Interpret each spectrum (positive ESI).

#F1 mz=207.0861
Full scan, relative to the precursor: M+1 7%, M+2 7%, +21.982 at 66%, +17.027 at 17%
55.0544(30.35) [C4H7+ (C4H8O6 lost)] 65.0385(64.60) [C5H5+ (C3H10O6 lost)] 67.0542(24.13) [C5H7+ (C3H8O6 lost)] 69.0334(38.62) [C4H5O+ (C4H10O5 lost)] 71.0491(51.46) [C4H7O+ (C4H8O5 lost)] 79.0540(16.78) [C6H7+ (C2H8O6 lost)] 81.0699(13.78) [C6H9+ (C2H6O6 lost)] 83.0490(100.00) [C5H7O+ (C3H8O5 lost)] 93.0334(71.09) [C6H5O+ (C2H10O5 lost)] 94.0412(23.90) [C6H6O+•] 95.0491(13.79) [C6H7O+ (C2H8O5 lost)] 97.0284(15.21) [C5H5O2+ (C3H10O4 lost)] 97.0646(13.40) [C6H9O+ (C2H6O5 lost)] 109.0648(26.22) [C7H9O+ (CH6O5 lost)] 111.0440(87.79) [C6H7O2+ (C2H8O4 lost)] 121.0283(25.85) [C7H5O2+ (CH10O4 lost)] 125.0597(25.83) [C7H9O2+ (CH6O4 lost)] 129.0541(19.92) [C6H9O3+ (C2H6O3 lost)] 139.0389(25.34) [C7H7O3+ (CH8O3 lost)] 143.0705(14.83) [C7H11O3+ (CH2O2 + H2O lost)] 153.0546(33.57) [C8H9O3+ (3 H2O lost)] 189.0376(12.81)
Result: Likely formula C8H14O6 ([M+H]+, ion C8H15O6+). Elutes at 45 s. Collision energy 60.
Possible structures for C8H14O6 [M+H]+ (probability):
COC(=O)C1(O)CC(O)C(O)C(O)C1 0.40
1,3,4-trihydroxy-5-methoxycyclohexane-1-carboxylic acid, COC1CC(O)(C(=O)O)CC(O)C1O 0.11
none of these 0.49

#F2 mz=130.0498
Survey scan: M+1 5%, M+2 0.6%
56.0496(8.32) [C3H6N+ (C2H2O3 lost)] 84.0443(100.00) [C4H6NO+ (CH2O2 lost)] 130.0498(9.77) [C5H8NO3+ (precursor)]
Result: The ion is C5H8NO3+. Elutes at 48 s. Collision energy 60.
Possible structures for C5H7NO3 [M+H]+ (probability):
3-methyl-4-oxoazetidine-2-carboxylic acid, CC1C(=O)NC1C(=O)O 0.12
Pyroglutamic acid, O=C1CCC(C(=O)O)N1 0.07
4-Oxoproline, O=C1CNC(C(=O)O)C1 0.03
none of these 0.78

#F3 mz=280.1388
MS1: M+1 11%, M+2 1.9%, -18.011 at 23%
55.0544(19.34) [C4H7+] 55.9346(17.29) 59.0367(16.31) 69.0335(17.92) 72.0807(91.11) [C4H10N+] 81.0336(13.07) 82.0651(13.31) 84.0807(72.51) [C5H10N+ (C6H12O7 lost)] 85.0284(22.24) [C4H5O2+ (C7H17NO5 lost)] 87.0313(29.22) 97.0285(25.76) [C5H5O2+ (C6H17NO5 lost)] 102.0913(17.43) [C5H12NO+ (C6H10O6 lost)] 112.0393(25.68) 114.0916(13.01) [C6H12NO+ (C5H10O6 lost)] 118.0860(34.13) [C5H12NO2+ (C6H10O5 lost)] 130.0865(20.98) [C6H12NO2+ (C5H10O5 lost)] 196.0972(13.61) [C10H14NO3+ (CH8O4 lost)] 198.1114(26.76) [C10H16NO3+ (CH6O4 lost)] 216.1227(100.00) [C10H18NO4+ (CH2O2 + H2O lost)] 234.1332(13.35) [C10H20NO5+ (CH2O2 lost)] 244.1177(82.71) [C11H18NO5+ (2 H2O lost)] 262.1284(98.14) [C11H20NO6+ (H2O lost)]
Result: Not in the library, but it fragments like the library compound (CC(C)(C)C(N)C(=O)OCC(=O)C(O)C(O)C(O)CO) offset by -14.0157 = -CH2. So [M+H]+ of C11H21NO7. The scaffold is a hypothesis. Elutes at 42 s. Collision energy 60.

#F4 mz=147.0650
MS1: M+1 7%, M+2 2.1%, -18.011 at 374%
55.0544(19.26) [C4H7+ (C2H4O4 lost)] 57.0336(13.90) [C3H5O+ (C3H6O3 lost)] 65.0385(5.48) [C5H5+ (CH6O4 lost)] 67.0543(4.26) [C5H7+ (CH4O4 lost)] 68.9970(100.00) [C3HO2+ (C3H10O2 lost)] 69.0334(57.18) [C4H5O+ (C2H6O3 lost)] 71.0490(6.44) [C4H7O+ (C2H4O3 lost)] 83.0490(63.04) [C5H7O+ (CH2O2 + H2O lost)] 84.0443(8.33) 85.0283(13.99) [C4H5O2+ (C2H6O2 lost)] 87.0076(30.57) [C3H3O3+ (C3H8O lost)] 91.0543(4.13) 99.0440(11.86) [C5H7O2+ (CH4O2 lost)] 101.0597(7.33) [C5H9O2+ (CH2O2 lost)] 111.0440(23.13) [C6H7O2+ (2 H2O lost)] 129.0182(27.98) 129.0544(9.67) [C6H9O3+ (H2O lost)]
Result: The ion is C6H11O4+. May be an in-source fragment. Elutes at 40 s. Collision energy 60.

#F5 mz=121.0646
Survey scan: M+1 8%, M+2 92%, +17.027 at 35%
56.9649(18.04) 57.0336(4.82) [C3H5O+ (C5H4 lost)] 65.0385(18.75) [C5H5+ (C3H4O lost)] 77.0384(21.72) [C6H5+ (C2H4O lost)] 78.9968(3.76) 84.9596(69.38) 85.0647(9.75) 91.0541(59.47) [C7H7+ (CH2O lost)] 93.0447(7.08) 93.0698(50.78) [C7H9+ (CO lost)] 94.0411(2.92) 95.0491(49.61) [C6H7O+ (C2H2 lost)] 97.0075(8.65) 102.9702(8.86) 103.0541(72.36) [C8H7+ (H2O lost)] 105.0447(60.50) 111.0232(6.41) 121.0647(100.00) [C8H9O+ (precursor)]
Result: The ion is C8H9O+. Elutes at 41 s. Collision energy 60.

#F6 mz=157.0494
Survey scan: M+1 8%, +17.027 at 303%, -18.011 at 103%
55.0180(9.41) [C3H3O+ (C4H6O3 lost)] 55.0544(9.43) [C4H7+ (C3H2O4 lost)] 65.0385(26.51) [C5H5+ (C2H4O4 lost)] 67.0542(27.81) [C5H7+ (C2H2O4 lost)] 68.9971(33.86) [C3HO2+ (C4H8O2 lost)] 69.0334(6.14) [C4H5O+ (C3H4O3 lost)] 77.0384(11.48) [C6H5+ (CH4O4 lost)] 83.0491(52.73) [C5H7O+ (C2H2O3 lost)] 85.0284(5.34) [C4H5O2+ (C3H4O2 lost)] 93.0334(10.71) [C6H5O+ (CH2O2 + H2O lost)] 95.0491(100.00) [C6H7O+ (CH2O3 lost)] 105.0447(39.18) 111.0076(16.96) [C5H3O3+ (C2H6O lost)] 111.0440(30.66) [C6H7O2+ (CH2O2 lost)] 121.0283(7.47) [C7H5O2+ (2 H2O lost)] 139.0025(11.29) 139.0390(7.28) [C7H7O3+ (H2O lost)]
Result: The ion is C7H9O4+. May be an in-source fragment. Elutes at 39 s. Collision energy 60.

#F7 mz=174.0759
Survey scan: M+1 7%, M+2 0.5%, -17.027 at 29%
58.0652(4.39) [C3H8N+ (C4H4O4 lost)] 68.0494(33.06) [C4H6N+ (C3H6O4 lost)] 82.0650(4.52) 84.0443(4.10) 86.0600(100.00) [C4H8NO+ (C3H4O3 lost)] 128.0705(23.77) [C6H10NO2+ (CH2O2 lost)] 132.0654(27.17) [C5H10NO3+ (C2H2O lost)] 156.0654(7.26) [C7H10NO3+ (H2O lost)] 174.0760(6.82) [C7H12NO4+ (precursor)]
Result: C7H11NO4, seen as [M+H]+. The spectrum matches Oxaceprol, CC(=O)N1CC(O)CC1C(=O)O (MSI level 2). Elutes at 41 s. Collision energy 60.

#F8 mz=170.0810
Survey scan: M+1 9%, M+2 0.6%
79.0541(7.58) [C6H7+ (C2H5NO3 lost)] 81.0572(4.21) 105.0446(4.58) 106.0650(6.58) [C7H8N+ (CH2O2 + H2O lost)] 124.0757(8.73) [C7H10NO+ (CH2O2 lost)] 134.0600(100.00) [C8H8NO+ (2 H2O lost)] 152.0705(72.51) [C8H10NO2+ (H2O lost)] 170.0810(16.60) [C8H12NO3+ (precursor)]
Result: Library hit: pyridoxine; C8H11NO3; [M+H]+; Cc1ncc(CO)c(CO)c1O. Elutes at 40 s. Collision energy 60.

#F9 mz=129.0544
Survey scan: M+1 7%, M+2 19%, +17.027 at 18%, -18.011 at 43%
55.0544(34.94) [C4H7+ (C2H2O3 lost)] 55.9345(7.32) 57.0336(51.90) [C3H5O+ (C3H4O2 lost)] 59.0492(6.82) [C3H7O+ (C3H2O2 lost)] 65.0385(6.55) [C5H5+ (CH2O2 + H2O lost)] 68.9970(46.78) [C3HO2+ (C3H8O lost)] 69.0334(100.00) [C4H5O+ (C2H4O2 lost)] 73.0284(18.80) [C3H5O2+ (C3H4O lost)] 83.0126(4.86) [C4H3O2+ (C2H6O lost)] 83.0490(78.27) [C5H7O+ (CH2O2 lost)] 84.0443(51.27) 85.0283(43.55) [C4H5O2+ (C2H4O lost)] 101.0598(4.55) [C5H9O2+ (CO lost)] 111.0440(19.98) [C6H7O2+ (H2O lost)] 129.0546(4.96) [C6H9O3+ (precursor)]
Result: The ion is C6H9O3+. May be an in-source fragment. Elutes at 46 s. Collision energy 60.

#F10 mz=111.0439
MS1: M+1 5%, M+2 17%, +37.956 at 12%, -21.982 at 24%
53.0387(5.32) [C4H5+ (C2H2O2 lost)] 55.0180(8.05) [C3H3O+ (C3H4O lost)] 55.0544(51.32) [C4H7+ (C2O2 lost)] 57.0336(4.43) [C3H5O+ (C3H2O lost)] 60.9865(5.46) 65.0385(28.20) [C5H5+ (CH2O2 lost)] 67.0541(13.88) [C5H7+ (CO2 lost)] 68.9970(19.21) [C3HO2+ (C3H6 lost)] 69.0334(14.47) [C4H5O+ (C2H2O lost)] 78.9971(12.71) 83.0491(100.00) [C5H7O+ (CO lost)] 93.0336(7.43) [C6H5O+ (H2O lost)] 97.0076(21.74) 111.0440(47.58) [C6H7O2+ (precursor)]
Result: The ion is C6H7O2+. Elutes at 38 s. Collision energy 60.

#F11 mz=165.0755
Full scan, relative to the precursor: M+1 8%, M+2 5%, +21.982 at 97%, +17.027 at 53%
55.0544(35.11) [C4H7+ (C2H6O5 lost)] 55.9345(21.90) 56.9350(9.89) 56.9423(35.11) 57.0336(29.83) [C3H5O+ (C3H8O4 lost)] 65.0386(10.72) [C5H5+ (CH8O5 lost)] 69.0334(100.00) [C4H5O+ (C2H8O4 lost)] 72.9370(22.02) 73.0284(12.68) [C3H5O2+ (C3H8O3 lost)] 83.0491(91.85) [C5H7O+ (CH6O4 lost)] 85.0284(15.59) [C4H5O2+ (C2H8O3 lost)] 90.9476(19.47) 91.0540(20.06) 101.0596(15.16) [C5H9O2+ (CH2O2 + H2O lost)] 104.9633(34.74) 111.0440(35.50) [C6H7O2+ (3 H2O lost)] 118.9427(9.59) 119.0493(11.76) 122.9740(9.49) 129.0546(36.79) [C6H9O3+ (2 H2O lost)] 136.9533(9.90) 147.0439(14.17)
Result: Likely formula C6H12O5 ([M+H]+, ion C6H13O5+). Elutes at 38 s. Collision energy 60.

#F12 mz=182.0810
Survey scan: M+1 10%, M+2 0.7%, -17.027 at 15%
55.9345(39.16) 56.9422(4.99) 65.0384(4.58) [C5H5+ (C4H7NO3 lost)] 72.9370(6.76) 90.9475(9.06) 91.0541(100.00) [C7H7+ (C2H5NO3 lost)] 91.9553(8.73) 95.0490(38.04) [C6H7O+ (C3H5NO2 lost)] 105.0446(8.28) 105.9346(8.66) 107.0490(9.48) [C7H7O+ (C2H5NO2 lost)] 118.9424(5.28) 119.0490(39.67) [C8H7O+ (CH5NO2 lost)] 119.9503(9.05) 123.0439(38.38) [C7H7O2+ (C2H5NO lost)] 123.9452(4.29) 136.0755(67.72) [C8H10NO+ (CH2O2 lost)] 147.0439(9.59) [C9H7O2+ (H2O + NH3 lost)] 149.9608(7.67) 165.0544(20.73) [C9H9O3+ (NH3 lost)] 167.9713(5.04)
Result: [M+H]+ of C9H11NO3. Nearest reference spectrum Tyrosine, NC(Cc1ccc(O)cc1)C(=O)O; the fit is partial, so an isomer is as likely. Elutes at 41 s. Collision energy 60.

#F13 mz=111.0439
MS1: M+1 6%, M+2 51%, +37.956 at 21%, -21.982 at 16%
53.0388(4.19) [C4H5+ (C2H2O2 lost)] 55.0179(6.96) [C3H3O+ (C3H4O lost)] 55.0543(47.39) [C4H7+ (C2O2 lost)] 60.9864(9.37) 65.0385(29.27) [C5H5+ (CH2O2 lost)] 67.0541(15.55) [C5H7+ (CO2 lost)] 68.9970(5.89) [C3HO2+ (C3H6 lost)] 69.0334(14.12) [C4H5O+ (C2H2O lost)] 78.9970(23.93) 83.0490(100.00) [C5H7O+ (CO lost)] 93.0127(4.57) 93.0333(6.73) [C6H5O+ (H2O lost)] 97.0075(38.53) 111.0439(50.68) [C6H7O2+ (precursor)]
Result: The ion is C6H7O2+. May be an in-source fragment. Elutes at 47 s. Collision energy 60.

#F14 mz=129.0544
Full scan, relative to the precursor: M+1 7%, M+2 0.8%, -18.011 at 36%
55.0180(4.70) [C3H3O+ (C3H6O2 lost)] 55.0544(36.55) [C4H7+ (C2H2O3 lost)] 57.0336(48.44) [C3H5O+ (C3H4O2 lost)] 65.0386(5.99) [C5H5+ (CH2O2 + H2O lost)] 68.9970(77.78) [C3HO2+ (C3H8O lost)] 69.0334(100.00) [C4H5O+ (C2H4O2 lost)] 73.0283(17.74) [C3H5O2+ (C3H4O lost)] 83.0490(76.07) [C5H7O+ (CH2O2 lost)] 85.0283(37.89) [C4H5O2+ (C2H4O lost)] 101.0598(4.71) [C5H9O2+ (CO lost)] 111.0439(17.09) [C6H7O2+ (H2O lost)] 129.0544(5.58) [C6H9O3+ (precursor)]
Result: The ion is C6H9O3+. Elutes at 37 s. Collision energy 60.

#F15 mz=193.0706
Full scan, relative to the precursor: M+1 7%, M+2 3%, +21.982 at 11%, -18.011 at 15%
55.0179(4.69) 55.0544(16.21) [C4H7+ (C3H6O6 lost)] 65.0385(40.92) [C5H5+ (C2H8O6 lost)] 67.0542(33.30) [C5H7+ (C2H6O6 lost)] 68.9970(6.85) [C3HO2+ (C4H12O4 lost)] 69.0334(55.32) [C4H5O+ (C3H8O5 lost)] 77.0384(6.26) 83.0490(100.00) [C5H7O+ (C2H6O5 lost)] 85.0283(17.04) [C4H5O2+ (C3H8O4 lost)] 87.0076(7.94) [C3H3O3+ (C4H10O3 lost)] 93.0334(18.98) [C6H5O+ (CH8O5 lost)] 95.0490(82.13) [C6H7O+ (CH6O5 lost)] 97.0283(7.69) [C5H5O2+ (C2H8O4 lost)] 105.0446(16.88) 111.0440(75.93) [C6H7O2+ (CH6O4 lost)] 118.0106(5.57) 121.0284(9.27) [C7H5O2+ (H8O4 lost)] 129.0545(46.56) [C6H9O3+ (CH2O2 + H2O lost)] 139.0388(20.64) [C7H7O3+ (3 H2O lost)] 147.0134(10.17) 147.0650(19.97) [C6H11O4+ (CH2O2 lost)] 157.0496(8.93) [C7H9O4+ (2 H2O lost)]
Result: [M+H]+, C7H12O6, C1C(O)C(O)C(O)CC1(O)C(=O)O, Quinic acid [level 2]. Elutes at 48 s. Collision energy 60.

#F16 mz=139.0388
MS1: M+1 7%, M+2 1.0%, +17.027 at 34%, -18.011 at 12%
55.0179(8.92) [C3H3O+ (C4H4O2 lost)] 55.0544(5.89) [C4H7+ (C3O3 lost)] 60.9865(5.96) 65.0385(60.89) [C5H5+ (C2H2O3 lost)] 67.0542(16.94) [C5H7+ (C2O3 lost)] 68.9970(100.00) [C3HO2+ (C4H6O lost)] 77.0385(6.09) [C6H5+ (CH2O3 lost)] 78.9969(18.33) 83.0491(19.35) [C5H7O+ (C2O2 lost)] 84.9596(22.81) 93.0334(22.83) [C6H5O+ (CH2O2 lost)] 93.0445(20.95) 95.0490(45.53) [C6H7O+ (CO2 lost)] 97.0075(27.47) 105.0446(19.27) 111.0076(26.12) [C5H3O3+ (C2H4 lost)] 111.0232(36.01) 111.0440(21.45) [C6H7O2+ (CO lost)] 121.0286(17.02) [C7H5O2+ (H2O lost)] 121.0396(39.92) 122.0683(8.55) 139.0391(10.48) [C7H7O3+ (precursor)]
Result: The ion is C7H7O3+. May be an in-source fragment. Elutes at 40 s. Collision energy 60.

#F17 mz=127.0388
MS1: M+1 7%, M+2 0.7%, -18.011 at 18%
53.0387(20.01) [C4H5+ (C2H2O3 lost)] 55.0180(8.55) [C3H3O+ (C3H4O2 lost)] 55.9345(6.40) 57.0335(4.61) [C3H5O+ (C3H2O2 lost)] 69.0334(52.83) [C4H5O+ (C2H2O2 lost)] 71.0490(4.98) [C4H7O+ (C2O2 lost)] 81.0334(100.00) [C5H5O+ (CH2O2 lost)] 81.0698(4.07) 97.0285(6.19) [C5H5O2+ (CH2O lost)] 98.9842(5.87) 99.0439(9.28) [C5H7O2+ (CO lost)] 109.0284(99.66) [C6H5O2+ (H2O lost)] 127.0389(47.36) [C6H7O3+ (precursor)]
Result: The ion is C6H7O3+. Elutes at 48 s. Collision energy 60.

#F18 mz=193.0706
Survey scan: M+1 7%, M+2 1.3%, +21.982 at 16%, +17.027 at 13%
55.0543(15.64) [C4H7+ (C3H6O6 lost)] 65.0385(30.86) [C5H5+ (C2H8O6 lost)] 67.0542(29.22) [C5H7+ (C2H6O6 lost)] 68.9970(24.30) [C3HO2+ (C4H12O4 lost)] 69.0334(49.56) [C4H5O+ (C3H8O5 lost)] 77.0385(6.31) 83.0490(100.00) [C5H7O+ (C2H6O5 lost)] 85.0283(17.16) [C4H5O2+ (C3H8O4 lost)] 87.0076(8.38) [C3H3O3+ (C4H10O3 lost)] 93.0334(18.31) [C6H5O+ (CH8O5 lost)] 95.0491(73.44) [C6H7O+ (CH6O5 lost)] 97.0284(7.14) [C5H5O2+ (C2H8O4 lost)] 105.0447(17.92) 111.0077(4.65) 111.0440(66.75) [C6H7O2+ (CH6O4 lost)] 121.0283(8.51) [C7H5O2+ (H8O4 lost)] 129.0181(9.69) 129.0545(42.31) [C6H9O3+ (CH2O2 + H2O lost)] 139.0025(5.83) 139.0389(20.51) [C7H7O3+ (3 H2O lost)] 147.0650(14.98) [C6H11O4+ (CH2O2 lost)] 157.0497(7.26) [C7H9O4+ (2 H2O lost)]
Result: Level 2: Quinic acid | C7H12O6 | [M+H]+ | O=C(O)C1(O)CC(O)C(O)C(O)C1. Elutes at 39 s. Collision energy 60.

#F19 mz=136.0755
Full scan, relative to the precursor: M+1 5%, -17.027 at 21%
65.0385(8.66) [C5H5+ (C3H5NO lost)] 91.0542(100.00) [C7H7+ (CH3NO lost)] 107.0491(12.43) [C7H7O+ (CH3N lost)] 109.0106(6.76) 119.0357(6.32) 119.0490(18.69) [C8H7O+ (NH3 lost)] 136.0757(19.78) [C8H10NO+ (precursor)]
Result: The ion is C8H10NO+. May be an in-source fragment. Elutes at 42 s. Collision energy 60.

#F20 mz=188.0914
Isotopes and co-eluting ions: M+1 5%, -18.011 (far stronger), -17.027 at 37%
55.0544(39.06) [C4H7+ (C4H7NO4 lost)] 56.0496(69.34) [C3H6N+ (C5H8O4 lost)] 60.0446(27.91) [C2H6NO+ (C6H8O3 lost)] 65.0386(20.21) [C5H5+ (C3H9NO4 lost)] 67.0543(32.71) [C5H7+ (C3H7NO4 lost)] 68.0494(48.58) [C4H6N+ (C4H8O4 lost)] 79.0542(34.86) [C6H7+ (C2H7NO4 lost)] 81.0699(17.60) [C6H9+ (C2H5NO4 lost)] 82.0651(34.91) [C5H8N+ (C3H6O4 lost)] 83.0491(93.90) [C5H7O+ (C3H7NO3 lost)] 84.0443(24.15) [C4H6NO+ (C4H8O3 lost)] 95.0491(19.87) [C6H7O+ (C2H7NO3 lost)] 96.0809(24.78) [C6H10N+ (C2H4O4 lost)] 100.0756(55.57) [C5H10NO+ (C3H4O3 lost)] 101.0597(52.15) [C5H9O2+ (C3H5NO2 lost)] 114.0550(40.50) [C5H8NO2+ (C3H6O2 lost)] 125.0597(28.15) [C7H9O2+ (CH5NO2 lost)] 135.0440(24.08) [C8H7O2+ (2 H2O + NH3 lost)] 142.0501(30.62) [C6H8NO3+ (C2H6O lost)] 142.0865(88.53) [C7H12NO2+ (CH2O2 lost)] 146.0811(100.00) [C6H12NO3+ (C2H2O lost)] 188.0917(60.64) [C8H14NO4+ (precursor)]
Result: Likely formula C8H13NO4 ([M+H]+, ion C8H14NO4+). Likely class: Carboxylic acids and derivatives. Elutes at 44 s. Collision energy 60.

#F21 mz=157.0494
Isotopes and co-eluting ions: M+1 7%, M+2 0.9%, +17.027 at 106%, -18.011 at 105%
55.0180(9.74) [C3H3O+ (C4H6O3 lost)] 55.0543(12.46) [C4H7+ (C3H2O4 lost)] 65.0385(31.27) [C5H5+ (C2H4O4 lost)] 67.0542(31.20) [C5H7+ (C2H2O4 lost)] 68.9970(8.84) [C3HO2+ (C4H8O2 lost)] 69.0334(7.07) [C4H5O+ (C3H4O3 lost)] 77.0384(13.39) [C6H5+ (CH4O4 lost)] 79.0541(15.14) [C6H7+ (CH2O4 lost)] 83.0490(60.01) [C5H7O+ (C2H2O3 lost)] 85.0283(4.89) [C4H5O2+ (C3H4O2 lost)] 93.0334(9.68) [C6H5O+ (CH2O2 + H2O lost)] 93.0698(8.26) 95.0491(100.00) [C6H7O+ (CH2O3 lost)] 97.0648(5.83) 105.0446(40.72) 111.0079(4.45) [C5H3O3+ (C2H6O lost)] 111.0440(34.77) [C6H7O2+ (CH2O2 lost)] 121.0289(8.39) [C7H5O2+ (2 H2O lost)] 128.9870(4.32) 139.0388(9.48) [C7H7O3+ (H2O lost)] 139.0751(5.37)
Result: The ion is C7H9O4+. May be an in-source fragment. Elutes at 48 s. Collision energy 60.

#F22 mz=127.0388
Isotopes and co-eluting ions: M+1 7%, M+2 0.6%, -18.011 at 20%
53.0387(19.46) [C4H5+ (C2H2O3 lost)] 55.0180(7.61) [C3H3O+ (C3H4O2 lost)] 69.0334(60.74) [C4H5O+ (C2H2O2 lost)] 71.0490(6.35) [C4H7O+ (C2O2 lost)] 81.0334(100.00) [C5H5O+ (CH2O2 lost)] 83.0490(5.44) [C5H7O+ (CO2 lost)] 97.0285(7.29) [C5H5O2+ (CH2O lost)] 98.9841(20.20) 99.0440(12.02) [C5H7O2+ (CO lost)] 109.0284(94.68) [C6H5O2+ (H2O lost)] 127.0389(43.51) [C6H7O3+ (precursor)]
Result: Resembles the [M+H-H2O]+ spectrum of Monomethyl glutaric acid (COC(=O)CCCC(=O)O, m/z 129.0546); the precursor differs by -H2. That gives C6H7O3+. The formula is firmer than the structure. Elutes at 39 s. Collision energy 60.

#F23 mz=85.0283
55.0180(9.18) [C3H3O+ (CH2O lost)] 56.9649(14.99) 57.0336(25.07) [C3H5O+ (CO lost)] 57.0700(8.45) 67.0542(5.67) 85.0283(100.00) [C4H5O2+ (precursor)]
Result: The ion is C4H5O2+. May be an in-source fragment. Elutes at 39 s. Collision energy 60.

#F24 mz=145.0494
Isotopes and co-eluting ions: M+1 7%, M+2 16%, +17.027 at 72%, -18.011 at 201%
53.0387(15.42) [C4H5+ (C2H4O4 lost)] 55.0180(27.08) [C3H3O+ (C3H6O3 lost)] 55.9344(12.81) 57.0336(20.53) [C3H5O+ (C3H4O3 lost)] 61.0285(10.38) [C2H5O2+ (C4H4O2 lost)] 69.0334(100.00) [C4H5O+ (C2H4O3 lost)] 71.0128(9.78) [C3H3O2+ (C3H6O2 lost)] 71.0491(37.45) [C4H7O+ (C2H2O3 lost)] 73.0284(9.03) [C3H5O2+ (C3H4O2 lost)] 80.9451(8.51) 81.0335(35.21) [C5H5O+ (CH2O2 + H2O lost)] 83.0126(14.37) [C4H3O2+ (C2H6O2 lost)] 83.0490(12.34) [C5H7O+ (CH2O3 lost)] 85.0283(83.20) [C4H5O2+ (C2H4O2 lost)] 97.0283(34.13) [C5H5O2+ (CH4O2 lost)] 99.0440(89.40) [C5H7O2+ (CH2O2 lost)] 100.0756(32.96) 116.9662(10.80) 127.0388(33.35) [C6H7O3+ (H2O lost)] 128.0704(12.92) 130.9818(41.14) 145.0496(27.10) [C6H9O4+ (precursor)]
Result: The ion is C6H9O4+. Elutes at 41 s. Collision energy 60.

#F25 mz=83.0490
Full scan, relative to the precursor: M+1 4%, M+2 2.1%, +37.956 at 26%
53.0387(2.06) [C4H5+ (CH2O lost)] 55.0180(1.89) [C3H3O+ (C2H4 lost)] 55.0543(31.49) [C4H7+ (CO lost)] 83.0490(100.00) [C5H7O+ (precursor)]
Result: The ion is C5H7O+. Elutes at 40 s. Collision energy 60.

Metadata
Species: Quercus ilex
Instrument: Thermo Q Exactive Orbitrap
Method: positive mode
Material: leaf
Treatment: combined stress (P. cinnamomi inoculation plus drought)
Time: day 12
This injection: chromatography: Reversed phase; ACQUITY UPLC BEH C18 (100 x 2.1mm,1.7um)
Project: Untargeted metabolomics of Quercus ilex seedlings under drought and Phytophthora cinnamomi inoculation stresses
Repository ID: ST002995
